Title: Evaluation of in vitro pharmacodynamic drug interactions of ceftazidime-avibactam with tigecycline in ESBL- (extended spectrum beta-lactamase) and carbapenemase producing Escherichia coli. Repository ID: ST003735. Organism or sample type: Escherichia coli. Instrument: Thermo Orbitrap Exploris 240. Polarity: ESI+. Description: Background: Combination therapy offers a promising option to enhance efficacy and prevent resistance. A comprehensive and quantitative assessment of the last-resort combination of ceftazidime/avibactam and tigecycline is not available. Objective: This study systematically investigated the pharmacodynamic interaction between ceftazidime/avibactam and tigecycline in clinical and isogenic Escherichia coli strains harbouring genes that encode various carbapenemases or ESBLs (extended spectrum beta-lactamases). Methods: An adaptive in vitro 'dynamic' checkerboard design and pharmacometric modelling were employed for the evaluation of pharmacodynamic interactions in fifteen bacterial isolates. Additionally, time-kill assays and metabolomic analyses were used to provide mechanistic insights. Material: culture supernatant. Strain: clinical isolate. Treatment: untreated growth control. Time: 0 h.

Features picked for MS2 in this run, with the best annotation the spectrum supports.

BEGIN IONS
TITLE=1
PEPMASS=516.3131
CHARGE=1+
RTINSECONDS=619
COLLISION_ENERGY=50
60.0556 12
69.0698 14 C5H9+
70.0650 49 C4H8N+
71.0023 7
72.0807 60 C4H10N+
84.0444 21 C4H6NO+
84.0809 7 C5H10N+
86.0963 100 C5H12N+
102.0547 26 C4H8NO2+
112.0870 9 C5H10N3+
115.0864 8 C5H11N2O+
116.0709 17 C5H10NO2+
138.0918 9 C8H12NO+
156.1009 10 C8H14NO2+
156.1150 8
158.0922 10 C6H12N3O2+
175.1190 34 C6H15N4O2+
183.1118 12 C9H15N2O2+
201.1233 38 C9H17N2O3+
207.9342 5
229.1179 10 C10H17N2O4+
253.8193 5
271.1769 15 C12H23N4O3+
331.6649 6
516.3141 42 C22H42N7O7+ precursor
END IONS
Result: Ion C22H42N7O7+, likely [M+H]+ of C22H41N7O7; structure open. Confidence 0.99.
Chance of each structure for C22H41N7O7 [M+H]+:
- CCC(C)C(NC(=O)C(NC(=O)C(N)CCC(=O)O)C(C)C)C(=O)NC(CCCNC(=N)N)C(=O)O (in silico) (0.13)
- something else (0.87)

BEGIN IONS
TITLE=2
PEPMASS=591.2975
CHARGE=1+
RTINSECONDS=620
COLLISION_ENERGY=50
70.0650 23 C4H8N+
72.0807 39 C4H10N+
84.0446 57 C4H6NO+
84.0808 100 C5H10N+
119.8794 20
129.1024 67 C6H13N2O+
130.0868 25 C6H12NO2+
159.1127 37 C7H15N2O2+
187.9249 19
258.1456 92
477.7070 21
END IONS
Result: Ion C24H43N6O11+, likely [M+H]+ of C24H42N6O11; structure open. Class: Carboxylic acids and derivatives. Confidence 0.94.

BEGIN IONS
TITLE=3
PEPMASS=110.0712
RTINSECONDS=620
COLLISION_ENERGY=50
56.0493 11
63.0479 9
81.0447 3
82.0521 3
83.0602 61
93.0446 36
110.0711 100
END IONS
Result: Unknown.

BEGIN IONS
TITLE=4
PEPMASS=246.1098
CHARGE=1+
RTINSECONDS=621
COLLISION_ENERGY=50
70.0650 100 C4H8N+
71.0683 58
END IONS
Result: Ion formula C12H17NNaO3+; adduct and structure open. Another ion of the same compound would help confirm this. Confidence 0.98.

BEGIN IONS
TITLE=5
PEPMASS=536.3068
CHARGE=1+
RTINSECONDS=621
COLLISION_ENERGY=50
69.0695 8 C5H9+
80.9744 5
84.0807 100 C5H10N+
86.0964 40 C5H12N+
120.0821 7
129.1021 91 C6H13N2O+
152.1978 5
215.1377 7
240.1334 10 C11H18N3O3+
277.1545 7 C15H21N2O3+
294.1807 13 C15H24N3O3+
312.1016 5
346.8843 6
367.0031 5
END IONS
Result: Ion C26H42N5O7+, likely [M+H]+ of C26H41N5O7; structure open. Confidence 0.98.
Chance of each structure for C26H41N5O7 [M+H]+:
- CCC(C)C(N)C(=O)NC(CCC(=O)O)C(=O)NC(CCCCN)C(=O)NC(Cc1ccccc1)C(=O)O (in silico) (0.20)
- something else (0.80)

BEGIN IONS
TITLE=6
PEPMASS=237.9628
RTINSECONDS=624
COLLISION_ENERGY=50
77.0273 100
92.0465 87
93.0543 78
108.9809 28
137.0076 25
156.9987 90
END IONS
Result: Unassigned.

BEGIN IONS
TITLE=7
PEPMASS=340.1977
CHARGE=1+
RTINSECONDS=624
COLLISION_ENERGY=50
69.0697 4 C5H9+
83.0602 5 C4H7N2+
86.0963 60 C5H12N+
93.0448 3
95.0602 5 C5H7N2+
110.0712 100 C5H8N3+
156.0766 82 C6H10N3O2+
157.1334 14 C8H17N2O+
269.1606 2
END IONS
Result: Ion C15H26N5O4+, likely [M+H]+ of C15H25N5O4; structure open. Confidence 1.00.
Chance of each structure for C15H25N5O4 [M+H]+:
- CCC(C)C(NC(=O)C(C)N)C(=O)NC(Cc1cnc[nH]1)C(=O)O (0.46)
- CC(C)CC(NC(=O)C(C)N)C(=O)NC(Cc1cnc[nH]1)C(=O)O (0.05)
- something else (0.49)

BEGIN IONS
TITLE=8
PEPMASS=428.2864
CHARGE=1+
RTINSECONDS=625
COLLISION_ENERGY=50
70.0650 100 C4H8N+
75.8986 2
84.0807 29 C5H10N+
86.0967 7 C5H12N+
127.0869 6 C6H11N2O+
129.1022 25 C6H13N2O+
147.1138 3
155.0822 3
156.1935 3
187.1077 27 C8H15N2O3+
244.1662 3
319.0405 2
378.1780 2
END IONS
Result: Ion C20H38N5O5+, likely [M+H]+ of C20H37N5O5; structure open. Class: Polypeptides. Confidence 0.99.

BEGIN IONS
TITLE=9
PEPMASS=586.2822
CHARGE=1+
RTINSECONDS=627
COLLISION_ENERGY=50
68.0495 4
70.0650 100 C4H8N+
84.0810 3
86.0599 17 C4H8NO+
114.0550 4
120.0657 3
127.0865 6 C6H11N2O+
129.0657 2
129.1019 3
143.0816 9 C6H11N2O2+
155.0818 3
171.0764 16 C7H11N2O3+
242.1136 8 C10H16N3O4+
268.1289 3
311.1708 2
339.1676 4
361.1722 8 C14H25N4O7+
440.2082 2
458.2241 15 C19H32N5O8+
END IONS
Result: Ion C24H40N7O10+, likely [M+H]+ of C24H39N7O10; structure open. Class: Polypeptides. Confidence 0.97.

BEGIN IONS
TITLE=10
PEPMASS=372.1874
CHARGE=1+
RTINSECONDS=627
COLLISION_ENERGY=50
70.0650 100 C4H8N+
71.0685 4
72.0809 3
84.0445 6 C4H6NO+
84.0810 2
101.0711 3
127.0859 10 C6H11N2O+
130.0496 11 C5H8NO3+
139.9494 2
147.0765 13 C5H11N2O3+
155.0811 4 C7H11N2O2+
169.1339 2
175.1193 3
176.1241 2
227.1014 3
244.1290 19 C10H18N3O4+
END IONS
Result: Ion C15H26N5O6+, likely [M+H]+ of C15H25N5O6; structure open. Class: Polypeptides. Confidence 1.00.
Chance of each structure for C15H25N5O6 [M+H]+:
- CC(N)C(=O)NCC(=O)N1CCCC1C(=O)NC(CCC(N)=O)C(=O)O (in silico) (0.20)
- something else (0.80)

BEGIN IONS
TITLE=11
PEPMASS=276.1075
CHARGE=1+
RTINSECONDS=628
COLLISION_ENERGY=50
55.0542 100 C4H7+
56.0494 9 C3H6N+
59.0491 18 C3H7O+
70.0652 7 C4H8N+
82.0651 7 C5H8N+
83.0492 18 C5H7O+
84.0442 5 C4H6NO+
84.0808 13 C5H10N+
85.0284 5 C4H5O2+
88.0392 57 C3H6NO2+
96.0807 57 C6H10N+
100.0757 32 C5H10NO+
101.0596 70 C5H9O2+
113.0235 10 C5H5O3+
120.0802 4 C8H10N+
124.0755 23 C7H10NO+
129.0902 4 C7H13O2+
129.1029 7
142.0862 27 C7H12NO2+
152.0705 87 C8H10NO2+
166.0864 17 C9H12NO2+
170.0807 24 C8H12NO3+
184.0976 12 C9H14NO3+ (C2H4O4 lost)
188.0916 64 C8H14NO4+ (C3H4O3 lost)
212.0907 5 C10H14NO4+ (CH2O2 + H2O lost)
230.1015 6 C10H16NO5+ (CH2O2 lost)
259.1446 8
276.1081 10 C11H18NO7+ precursor
END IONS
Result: Ion C11H18NO7+, likely [M+H]+ of C11H17NO7; structure open. Class: Carboxylic acids and derivatives. Confidence 0.96.

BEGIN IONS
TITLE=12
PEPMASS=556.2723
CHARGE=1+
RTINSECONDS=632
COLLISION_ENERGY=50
70.0650 100 C4H8N+
74.0598 5 C3H8NO+
127.0865 14 C6H11N2O+
130.0509 5
147.0764 12 C5H11N2O3+
155.0820 13 C7H11N2O2+
244.1297 36
301.1510 12 C12H21N4O5+
398.2032 16 C17H28N5O6+
END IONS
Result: Ion C23H38N7O9+, likely [M+H]+ of C23H37N7O9; structure open. Confidence 0.99.
Chance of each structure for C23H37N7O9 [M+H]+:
- CC(O)C(NC(=O)CN)C(=O)N1CCCC1C(=O)NCC(=O)N1CCCC1C(=O)NC(CCC(N)=O)C(=O)O (0.11)
- something else (0.89)

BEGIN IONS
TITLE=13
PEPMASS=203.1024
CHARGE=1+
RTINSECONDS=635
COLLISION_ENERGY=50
56.0494 79 C3H6N+
57.0335 14 C3H5O+
58.0652 8 C3H8N+
70.0650 35 C4H8N+
71.0601 8 C3H7N2+
73.0397 9 C2H5N2O+
74.0599 100 C3H8NO+
78.0695 5
84.0442 80 C4H6NO+
84.0803 6 C5H10N+
86.0596 6 C4H8NO+
86.0965 24 C5H12N+
95.0722 6
95.0882 5
102.0548 12 C4H8NO2+
116.0706 9 C5H10NO2+ (C3H5NO2 lost)
130.0497 73 C5H8NO3+ (C3H7NO lost)
159.0760 23 C6H11N2O3+ (C2H4O lost)
END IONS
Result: Ion formula C8H15N2O4+; adduct and structure open. Confidence 1.00.

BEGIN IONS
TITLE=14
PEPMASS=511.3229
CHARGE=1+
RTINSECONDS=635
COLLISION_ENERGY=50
70.0650 100 C4H8N+
84.0807 17 C5H10N+
86.0965 8 C5H12N+
127.0862 45 C6H11N2O+
129.1028 8 C6H13N2O+
130.0863 11 C6H12NO2+
147.1129 11 C6H15N2O2+
155.0814 18 C7H11N2O2+
226.1570 6
244.1656 31 C11H22N3O3+
285.2298 6
322.7925 4
END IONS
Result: Ion C24H43N6O6+, likely [M+H]+ of C24H42N6O6; structure open. Confidence 0.99.
Chance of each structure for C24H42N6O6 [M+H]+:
- CC(C)CC(NC(=O)C1CCCN1C(=O)CN)C(=O)N1CCCC1C(=O)NC(CCCCN)C(=O)O (in silico) (0.13)
- CCC(C)C(NC(=O)C1CCCN1C(=O)CN)C(=O)N1CCCC1C(=O)NC(CCCCN)C(=O)O (in silico) (0.05)
- something else (0.82)

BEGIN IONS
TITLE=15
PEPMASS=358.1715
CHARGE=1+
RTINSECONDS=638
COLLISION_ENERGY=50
70.0650 100 C4H8N+
71.0683 7
84.0441 22 C4H6NO+
84.0807 14 C5H10N+
86.0964 11 C5H12N+
101.0709 11 C4H9N2O+
127.0865 25 C6H11N2O+
129.1024 5 C6H13N2O+
155.0816 9 C7H11N2O2+
163.7968 4
183.1129 4 C9H15N2O2+
245.1689 8
325.3716 5
END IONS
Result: Ion C14H24N5O6+, likely [M+H]+ of C14H23N5O6; structure open. Confidence 0.97.

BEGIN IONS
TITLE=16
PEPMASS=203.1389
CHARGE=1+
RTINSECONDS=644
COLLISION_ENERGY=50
46.0651 36
56.0495 5
70.0650 100 C4H8N+
71.0602 25 C3H7N2+
72.0807 7 C4H10N+
74.0600 4
86.0962 12
88.0869 28
115.0868 5 C5H11N2O+ (C4H8O2 lost)
116.0705 25 C5H10NO2+ (C4H9NO lost)
132.1023 4
158.0927 4
158.1284 18
END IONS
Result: C9H18N2O3, [M+H]+: CC(=O)NCCCCNC(C)C(=O)O or an isomer (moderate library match).

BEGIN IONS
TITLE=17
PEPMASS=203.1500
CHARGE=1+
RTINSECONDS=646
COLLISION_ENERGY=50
46.0650 38 C2H8N+
56.0494 3
70.0650 100 C4H8N+
71.0603 28 C3H7N2+
72.0807 4 C4H10N+
74.0599 3
84.0443 4
84.0808 3
86.0966 13 C5H12N+
88.0869 30 C3H10N3+
112.0878 3
114.1091 2
116.0703 23 C5H10NO2+ (C3H9N3 lost)
118.0125 2
130.0507 2
132.1018 2
158.0927 4
158.1289 18 C7H16N3O+ (CH3NO lost)
203.1500 25 C8H19N4O2+ precursor
END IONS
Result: Ion C8H19N4O2+, likely [M+H]+ of C8H18N4O2; structure open. Confidence 0.99.

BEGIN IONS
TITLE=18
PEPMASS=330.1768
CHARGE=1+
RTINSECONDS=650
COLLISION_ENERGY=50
50.9253 4
56.0493 4
57.0021 3
60.0557 4
69.0698 4 C5H9+
70.0650 70 C4H8N+
71.0491 6 C4H7O+
72.0808 4 C4H10N+
77.8764 4
82.0652 14 C5H8N+
84.0444 11 C4H6NO+
96.0807 100 C6H10N+
98.0962 21 C6H12N+
110.0601 12 C6H8NO+
112.0871 8 C5H10N3+
114.1027 6 C5H12N3+
124.0757 6 C7H10NO+
128.0705 10 C6H10NO2+
130.8715 4
140.0822 5 C6H10N3O+
141.1027 14 C7H13N2O+
142.0869 5 C7H12NO2+
144.0058 4
175.1187 8 C6H15N4O2+
183.1247 5 C8H15N4O+
223.7433 4
271.1275 33 C10H17N5O4+•
313.1497 7 C13H21N4O5+ (NH3 lost)
323.3355 4
330.1759 20 C13H24N5O5+ precursor
END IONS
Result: Ion C13H24N5O5+, likely [M+H]+ of C13H23N5O5; structure open. Confidence 0.85.
